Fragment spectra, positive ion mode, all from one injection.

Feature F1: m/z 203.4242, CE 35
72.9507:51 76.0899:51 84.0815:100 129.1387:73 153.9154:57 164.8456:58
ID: Not annotated. Eluted at 959 s.

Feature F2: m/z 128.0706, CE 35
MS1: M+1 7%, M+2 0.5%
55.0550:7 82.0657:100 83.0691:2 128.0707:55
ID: Ion formula C6H10NO2+; adduct and structure open. (p = 1.00). Eluted at 960 s.
Structure candidates, most likely first: O=C(O)C1=NCCCC1 as [M+H]+ 8%; Isoguvacine, O=C(O)C1=CCNCC1 as [M+H]+ 7%; O=C(O)C1CCC(O)CN1 as [M+H-H2O]+ 4%; 4-Methylene-proline, C=C1CNC(C(=O)O)C1 as [M+H]+ 4%; something else 77%
Assigned peaks: 128.0707 C6H10NO2+ (precursor); 82.0657 C5H8N+ (CH2O2 lost); 55.0550 C4H7+ (C2H3NO2 lost)

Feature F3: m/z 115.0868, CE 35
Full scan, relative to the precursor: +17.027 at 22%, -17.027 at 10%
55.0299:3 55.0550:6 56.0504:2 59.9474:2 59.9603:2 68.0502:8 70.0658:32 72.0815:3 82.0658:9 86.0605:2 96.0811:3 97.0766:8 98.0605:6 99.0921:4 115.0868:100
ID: Ion formula C5H11N2O+; adduct and structure open. (p = 0.99). Eluted at 960 s.
Structure candidates, most likely first: 3-aminopiperidin-2-one, NC1CCCNC1=O as [M+H]+ 18%; Ornithine, NCCCC(N)C(=O)O as [M+H-H2O]+ 5%; prolinamide, NC(=O)C1CCCN1 as [M+H]+ 3%; something else 74%
Assigned peaks: 115.0868 C5H11N2O+ (precursor); 98.0605 C5H8NO+ (NH3 lost); 97.0766 C5H9N2+ (H2O lost); 86.0605 C4H8NO+ (CH3N lost); 72.0815 C4H10N+ (HNCO lost); 70.0658 C4H8N+ (CH3NO lost); 68.0502 C4H6N+ (CH5NO lost); 56.0504 C3H6N+ (C2H5NO lost); 55.0550 C4H7+ (CH4N2O lost); 55.0299 C2H3N2+ (C3H8O lost)

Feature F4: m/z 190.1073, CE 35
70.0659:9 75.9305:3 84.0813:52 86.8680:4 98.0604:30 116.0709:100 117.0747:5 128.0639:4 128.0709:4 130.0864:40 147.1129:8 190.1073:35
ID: Ion formula C8H16NO4+; adduct and structure open. Likely class: Carboxylic acids and derivatives. (p = 1.00). Eluted at 961 s.
Assigned peaks: 190.1073 C8H16NO4+ (precursor); 130.0864 C6H12NO2+ (C2H4O2 lost); 116.0709 C5H10NO2+ (C3H6O2 lost); 98.0604 C5H8NO+ (C3H8O3 lost); 84.0813 C5H10N+; 70.0659 C4H8N+

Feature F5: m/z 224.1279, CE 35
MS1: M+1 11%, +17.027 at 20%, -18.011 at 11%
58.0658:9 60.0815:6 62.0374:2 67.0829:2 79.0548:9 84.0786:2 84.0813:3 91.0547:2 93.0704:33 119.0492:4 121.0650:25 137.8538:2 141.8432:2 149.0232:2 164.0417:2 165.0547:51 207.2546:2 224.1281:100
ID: Ion formula C12H18NO3+; adduct and structure open. (p = 1.00). Eluted at 961 s.
Structure candidates for C12H18NO3 [M]+, most likely first: tyrosine betaine, C[N+](C)(C)C(Cc1ccc(O)cc1)C(=O)O 10%; C[N+](C)(C)CC(OC(=O)O)c1ccccc1 (in silico) 5%; something else 85%
Assigned peaks: 224.1281 C12H18NO3+ (precursor); 165.0547 C9H9O3+ (C3H9N lost); 121.0650 C8H9O+; 119.0492 C8H7O+; 93.0704 C7H9+; 91.0547 C7H7+; 84.0813 C5H10N+; 79.0548 C6H7+; 60.0815 C3H10N+; 58.0658 C3H8N+

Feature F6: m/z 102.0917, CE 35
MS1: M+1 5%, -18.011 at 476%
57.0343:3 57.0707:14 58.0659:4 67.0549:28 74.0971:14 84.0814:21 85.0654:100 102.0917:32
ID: Ion formula C5H12NO+; adduct and structure open. (p = 1.00). Eluted at 961 s.
Assigned peaks: 102.0917 C5H12NO+ (precursor); 85.0654 C5H9O+ (NH3 lost); 84.0814 C5H10N+ (H2O lost); 74.0971 C4H12N+ (CO lost); 67.0549 C5H7+ (H2O + NH3 lost); 58.0659 C3H8N+ (C2H4O lost); 57.0707 C4H9+ (CH3NO lost)

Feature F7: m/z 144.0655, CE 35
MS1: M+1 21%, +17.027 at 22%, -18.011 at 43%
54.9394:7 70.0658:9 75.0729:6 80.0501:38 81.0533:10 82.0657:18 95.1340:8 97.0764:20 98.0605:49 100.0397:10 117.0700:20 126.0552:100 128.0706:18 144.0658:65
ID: No confident match or formula. Eluted at 961 s.

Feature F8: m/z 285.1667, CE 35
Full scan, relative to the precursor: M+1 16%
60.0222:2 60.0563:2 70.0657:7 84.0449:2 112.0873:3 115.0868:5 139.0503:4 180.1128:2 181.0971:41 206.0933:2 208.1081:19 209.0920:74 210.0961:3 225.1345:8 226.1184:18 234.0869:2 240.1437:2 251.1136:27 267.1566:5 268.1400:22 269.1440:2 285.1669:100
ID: Ion C11H21N6O3+, likely [M+H]+ of C11H20N6O3; structure open. (p = 0.78). Eluted at 962 s.
Assigned peaks: 285.1669 C11H21N6O3+ (precursor); 267.1566 C11H19N6O2+ (H2O lost); 226.1184 C10H16N3O3+ (CH5N3 lost); 225.1345 C10H17N4O2+ (CH4N2O lost); 208.1081 C10H14N3O2+ (CH7N3O lost); 181.0971 C9H13N2O2+; 139.0503 C6H7N2O2+; 115.0868 C5H11N2O+; 70.0657 C4H8N+

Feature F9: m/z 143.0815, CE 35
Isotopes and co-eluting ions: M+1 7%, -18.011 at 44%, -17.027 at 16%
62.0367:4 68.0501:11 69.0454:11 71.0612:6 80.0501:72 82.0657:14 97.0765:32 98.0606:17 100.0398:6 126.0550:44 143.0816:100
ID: Ion C6H11N2O2+, likely [M+H]+ of C6H10N2O2; structure open. Likely class: Carboxylic acids and derivatives. (p = 0.86). Eluted at 962 s.
Structure candidates for C6H10N2O2 [M+H]+, most likely first: 5-iminopiperidine-2-carboxylic acid, N=C1CCC(C(=O)O)NC1 21%; 4-iminopiperidine-2-carboxylic acid, N=C1CCNC(C(=O)O)C1 4%; something else 75%
Assigned peaks: 143.0816 C6H11N2O2+ (precursor); 126.0550 C6H8NO2+ (NH3 lost); 100.0398 C4H6NO2+ (C2H5N lost); 98.0606 C5H8NO+ (CH3NO lost); 97.0765 C5H9N2+ (CH2O2 lost); 82.0657 C5H8N+ (CH3NO2 lost); 80.0501 C5H6N+ (CH5NO2 lost); 71.0612 C3H7N2+ (C3H4O2 lost); 69.0454 C3H5N2+ (C3H6O2 lost); 68.0501 C4H6N+ (C2H5NO2 lost)

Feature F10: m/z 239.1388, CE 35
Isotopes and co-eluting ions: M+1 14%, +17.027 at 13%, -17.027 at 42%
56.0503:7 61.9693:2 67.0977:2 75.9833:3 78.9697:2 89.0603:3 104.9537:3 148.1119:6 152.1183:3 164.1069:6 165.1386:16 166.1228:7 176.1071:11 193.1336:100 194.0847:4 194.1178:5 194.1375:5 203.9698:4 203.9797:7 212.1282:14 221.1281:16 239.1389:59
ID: Ion formula C12H19N2O3+; adduct and structure open. Likely class: Carboxylic acids and derivatives. (p = 0.98). Eluted at 962 s.
Structure candidates for C12H18N2O3 [M+H]+, most likely first: O=C(O)C1C2CNCC(C2)C2CCCC(=O)N21 4%; 2-amino-6-(2-formyl-5-methylpyrrol-1-yl)hexanoic acid, Cc1ccc(C=O)n1CCCCC(N)C(=O)O (in silico) 4%; O=C(O)C1CC2(CN1)CC1(CCCC1)NC2=O 3%; something else 89%
Assigned peaks: 239.1389 C12H19N2O3+ (precursor); 221.1281 C12H17N2O2+ (H2O lost); 212.1282 C11H18NO3+ (HCN lost); 194.1178 C11H16NO2+ (CH3NO lost); 193.1336 C11H17N2O+ (CH2O2 lost); 176.1071 C11H14NO+ (CH5NO2 lost); 166.1228 C10H16NO+ (C2H3NO2 lost); 165.1386 C10H17N2+ (C2H2O3 lost); 164.1069 C10H14NO+ (C2H5NO2 lost); 148.1119 C10H14N+ (C2H5NO3 lost); 56.0503 C3H6N+

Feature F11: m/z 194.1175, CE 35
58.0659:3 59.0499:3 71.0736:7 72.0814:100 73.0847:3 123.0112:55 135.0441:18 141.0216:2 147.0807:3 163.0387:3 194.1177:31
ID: Ion formula C11H16NO2+; adduct and structure open. (p = 1.00). Eluted at 963 s.
Assigned peaks: 194.1177 C11H16NO2+ (precursor); 135.0441 C8H7O2+ (C3H9N lost); 72.0814 C4H10N+

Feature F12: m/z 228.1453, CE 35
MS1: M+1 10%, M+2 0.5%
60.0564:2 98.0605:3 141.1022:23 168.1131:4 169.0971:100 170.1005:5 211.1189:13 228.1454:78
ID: Ion C9H18N5O2+, likely [M+H]+ of C9H17N5O2; structure open. Likely class: Carboxylic acids and derivatives. (p = 0.99). Eluted at 964 s.
Structure candidates for C9H17N5O2 [M+H]+, most likely first: CC1NC(=O)C(CCCNC(=N)N)NC1=O (in silico) 15%; CCN1C(=O)NC(=O)C1CCCN=C(N)N 3%; something else 82%
Assigned peaks: 228.1454 C9H18N5O2+ (precursor); 211.1189 C9H15N4O2+ (NH3 lost); 169.0971 C8H13N2O2+ (CH5N3 lost); 141.1022 C7H13N2O+ (C2H5N3O lost)

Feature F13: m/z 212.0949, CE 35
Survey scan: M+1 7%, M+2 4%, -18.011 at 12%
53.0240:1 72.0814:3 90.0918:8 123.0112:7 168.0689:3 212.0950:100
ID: Ion formula C7H18NO4S+; adduct and structure open. Likely class: Organic sulfonic acids and derivatives. (p = 1.00). Eluted at 964 s.
Assigned peaks: 212.0950 C7H18NO4S+ (precursor); 168.0689 C5H14NO3S+ (C2H4O lost); 123.0112 C3H7O3S+ (C4H11NO lost); 90.0918 C4H12NO+; 72.0814 C4H10N+

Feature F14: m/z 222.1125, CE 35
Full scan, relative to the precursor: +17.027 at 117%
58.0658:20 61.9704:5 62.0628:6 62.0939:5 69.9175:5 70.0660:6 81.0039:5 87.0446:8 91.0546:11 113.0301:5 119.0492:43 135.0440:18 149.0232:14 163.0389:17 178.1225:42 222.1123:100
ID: Ion formula C12H16NO3+; adduct and structure open. (p = 1.00). Eluted at 964 s.
Structure candidates for C12H16NO3 [M]+, most likely first: C[N+](C)(C)CC(=O)c1ccc(C(=O)O)cc1 (in silico) 9%; C[N+](C)(C)C(C(=O)O)C(=O)c1ccccc1 (in silico) 7%; something else 84%
Assigned peaks: 222.1123 C12H16NO3+ (precursor); 178.1225 C11H16NO+ (CO2 lost); 163.0389 C9H7O3+ (C3H9N lost); 149.0232 C8H5O3+ (C4H11N lost); 135.0440 C8H7O2+ (C4H9NO lost); 119.0492 C8H7O+; 91.0546 C7H7+; 87.0446 C4H7O2+; 70.0660 C4H8N+; 58.0658 C3H8N+

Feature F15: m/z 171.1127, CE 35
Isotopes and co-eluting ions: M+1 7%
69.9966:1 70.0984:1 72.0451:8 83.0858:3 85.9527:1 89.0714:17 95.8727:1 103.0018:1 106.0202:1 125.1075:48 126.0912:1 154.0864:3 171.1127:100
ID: Ion C8H15N2O2+, likely [M+H]+ of C8H14N2O2; structure open. Likely class: Carboxylic acids and derivatives. (p = 0.84). Eluted at 965 s.
Assigned peaks: 171.1127 C8H15N2O2+ (precursor); 154.0864 C8H12NO2+ (NH3 lost); 125.1075 C7H13N2+ (CH2O2 lost); 89.0714 C3H9N2O+ (C5H6O lost); 83.0858 C6H11+ (C2H4N2O2 lost); 72.0451 C3H6NO+ (C5H9NO lost)

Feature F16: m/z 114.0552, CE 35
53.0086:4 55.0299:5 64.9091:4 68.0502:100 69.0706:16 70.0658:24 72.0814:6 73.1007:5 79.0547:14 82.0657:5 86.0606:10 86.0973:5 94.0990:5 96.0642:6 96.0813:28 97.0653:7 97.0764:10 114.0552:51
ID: Ion C5H8NO2+, likely [M+H]+ of C5H7NO2; structure open. Likely class: Carboxylic acids and derivatives. (p = 0.96). Eluted at 965 s.
Structure candidates for C5H7NO2 [M+H]+, most likely first: 3,4-Dihydro-2H-pyrrole-5-carboxylic acid, O=C(O)C1=NCCC1 25%; something else 75%
Assigned peaks: 114.0552 C5H8NO2+ (precursor); 86.0606 C4H8NO+ (CO lost); 70.0658 C4H8N+ (CO2 lost); 68.0502 C4H6N+ (CH2O2 lost)

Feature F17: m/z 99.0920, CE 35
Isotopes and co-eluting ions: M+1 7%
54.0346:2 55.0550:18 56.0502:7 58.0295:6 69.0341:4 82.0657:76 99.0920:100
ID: Ion formula C5H11N2+; adduct and structure open. Likely class: Organonitrogen compounds. (p = 1.00). Eluted at 966 s.
Structure candidates for C5H10N2 [M+H]+, most likely first: 5-aminopentanenitrile, N#CCCCCN 44%; something else 56%
Assigned peaks: 99.0920 C5H11N2+ (precursor); 82.0657 C5H8N+ (NH3 lost); 56.0502 C3H6N+ (C2H5N lost); 55.0550 C4H7+ (CH4N2 lost)

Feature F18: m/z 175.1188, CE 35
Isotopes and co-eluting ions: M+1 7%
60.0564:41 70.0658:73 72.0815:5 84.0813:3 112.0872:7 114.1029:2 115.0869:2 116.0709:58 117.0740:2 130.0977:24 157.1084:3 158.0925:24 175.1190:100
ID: Neutral formula C6H14N4O2 ([M+H]+); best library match Arginine, SMILES N=C(N)NCCCC(N)C(=O)O. Eluted at 967 s.
Assigned peaks: 175.1190 C6H15N4O2+ (precursor); 158.0925 C6H12N3O2+ (NH3 lost); 157.1084 C6H13N4O+ (H2O lost); 130.0977 C5H12N3O+ (CH3NO lost); 116.0709 C5H10NO2+ (piece *CCCC(N)C(=O)O); 115.0869 C5H11N2O+ (CH4N2O lost); 114.1029 C5H12N3+ (CH3NO2 lost); 112.0872 C5H10N3+ (CH5NO2 lost); 72.0815 C4H10N+; 70.0658 C4H8N+

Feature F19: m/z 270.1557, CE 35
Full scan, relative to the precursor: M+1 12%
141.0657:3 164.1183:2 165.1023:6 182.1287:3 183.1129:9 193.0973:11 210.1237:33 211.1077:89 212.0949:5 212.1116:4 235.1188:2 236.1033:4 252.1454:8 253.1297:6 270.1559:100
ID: Ion C11H20N5O3+, likely [M+H]+ of C11H19N5O3; structure open. (p = 0.97). Eluted at 967 s.
Assigned peaks: 270.1559 C11H20N5O3+ (precursor); 253.1297 C11H17N4O3+ (NH3 lost); 252.1454 C11H18N5O2+ (H2O lost); 211.1077 C10H15N2O3+ (CH5N3 lost); 210.1237 C10H16N3O2+ (CH4N2O lost); 193.0973 C10H13N2O2+ (CH7N3O lost); 183.1129 C9H15N2O2+ (C2H5N3O lost); 165.1023 C9H13N2O+

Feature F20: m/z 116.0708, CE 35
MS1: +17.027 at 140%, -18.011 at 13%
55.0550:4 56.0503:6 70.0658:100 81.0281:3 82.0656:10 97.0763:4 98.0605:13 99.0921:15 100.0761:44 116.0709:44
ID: Ion formula C5H10NO2+; adduct and structure open. Likely class: Carboxylic acids and derivatives. May be an in-source fragment. (p = 1.00). Eluted at 968 s.
Assigned peaks: 116.0709 C5H10NO2+ (precursor); 98.0605 C5H8NO+ (H2O lost); 70.0658 C4H8N+ (CH2O2 lost); 56.0503 C3H6N+ (C2H4O2 lost); 55.0550 C4H7+ (CH3NO2 lost)

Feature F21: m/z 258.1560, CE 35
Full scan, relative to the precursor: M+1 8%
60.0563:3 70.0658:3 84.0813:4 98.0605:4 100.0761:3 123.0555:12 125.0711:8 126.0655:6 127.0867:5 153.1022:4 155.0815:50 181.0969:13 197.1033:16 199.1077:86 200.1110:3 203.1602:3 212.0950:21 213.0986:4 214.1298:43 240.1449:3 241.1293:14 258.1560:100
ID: Ion C10H20N5O3+, likely [M+H]+ of C10H19N5O3; structure open. (p = 0.95). Eluted at 969 s.
Structure candidates for C10H19N5O3 [M+H]+, most likely first: CC(O)C1NC(=O)C(CCCNC(=N)N)NC1=O (in silico) 13%; something else 87%
Assigned peaks: 258.1560 C10H20N5O3+ (precursor); 241.1293 C10H17N4O3+ (NH3 lost); 214.1298 C8H16N5O2+ (C2H4O lost); 199.1077 C9H15N2O3+ (CH5N3 lost); 197.1033 C8H13N4O2+ (C2H7NO lost); 181.0969 C9H13N2O2+ (CH7N3O lost); 155.0815 C7H11N2O2+; 153.1022 C8H13N2O+; 127.0867 C6H11N2O+; 126.0655 C5H8N3O+; 125.0711 C6H9N2O+; 123.0555 C6H7N2O+; 98.0605 C5H8NO+; 84.0813 C5H10N+; 70.0658 C4H8N+

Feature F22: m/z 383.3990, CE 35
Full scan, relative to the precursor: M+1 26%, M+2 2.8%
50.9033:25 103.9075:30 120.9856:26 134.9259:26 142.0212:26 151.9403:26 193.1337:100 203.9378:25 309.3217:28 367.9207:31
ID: Unknown. Eluted at 970 s.

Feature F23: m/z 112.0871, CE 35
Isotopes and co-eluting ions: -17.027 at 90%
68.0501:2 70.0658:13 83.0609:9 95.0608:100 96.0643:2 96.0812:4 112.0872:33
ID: Ion formula C5H10N3+; adduct and structure open. (p = 1.00). Eluted at 970 s.
Assigned peaks: 112.0872 C5H10N3+ (precursor); 95.0608 C5H7N2+ (NH3 lost); 83.0609 C4H7N2+ (CH3N lost); 70.0658 C4H8N+ (CH2N2 lost)

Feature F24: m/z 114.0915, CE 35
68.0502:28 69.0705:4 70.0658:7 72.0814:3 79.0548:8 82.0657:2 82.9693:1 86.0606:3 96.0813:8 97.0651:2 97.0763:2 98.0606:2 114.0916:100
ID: Ion formula C6H12NO+; adduct and structure open. (p = 0.99). Eluted at 970 s.
Assigned peaks: 114.0916 C6H12NO+ (precursor); 98.0606 C5H8NO+ (CH4 lost); 97.0651 C6H9O+ (NH3 lost); 96.0813 C6H10N+ (H2O lost); 86.0606 C4H8NO+ (C2H4 lost); 82.0657 C5H8N+ (CH4O lost); 79.0548 C6H7+ (H2O + NH3 lost); 72.0814 C4H10N+ (C2H2O lost); 70.0658 C4H8N+ (C2H4O lost); 69.0705 C5H9+ (CH3NO lost); 68.0502 C4H6N+ (C2H6O lost)

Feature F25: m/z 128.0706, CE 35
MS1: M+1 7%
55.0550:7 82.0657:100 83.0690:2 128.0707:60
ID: Ion formula C6H10NO2+; adduct and structure open. (p = 1.00). Eluted at 970 s.
Structure candidates, most likely first: O=C(O)C1=NCCCC1 as [M+H]+ 17%; Isoguvacine, O=C(O)C1=CCNCC1 as [M+H]+ 7%; O=C(O)C1CCC(O)CN1 as [M+H-H2O]+ 4%; 4-Methylene-proline, C=C1CNC(C(=O)O)C1 as [M+H]+ 4%; something else 68%
Assigned peaks: 128.0707 C6H10NO2+ (precursor); 82.0657 C5H8N+ (CH2O2 lost); 55.0550 C4H7+ (C2H3NO2 lost)

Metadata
Species: Bacteroides fragilis
MS platform: Thermo Q-Exactive HF
Study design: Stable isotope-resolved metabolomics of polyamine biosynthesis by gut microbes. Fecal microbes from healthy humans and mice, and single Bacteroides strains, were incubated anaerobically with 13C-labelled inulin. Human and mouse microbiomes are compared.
Material: microbial cells
Method: HILIC-HRMS
Time: 24 h
Treatment: 13C-labelled inulin tracer
Strain: ATCC 25285
Project: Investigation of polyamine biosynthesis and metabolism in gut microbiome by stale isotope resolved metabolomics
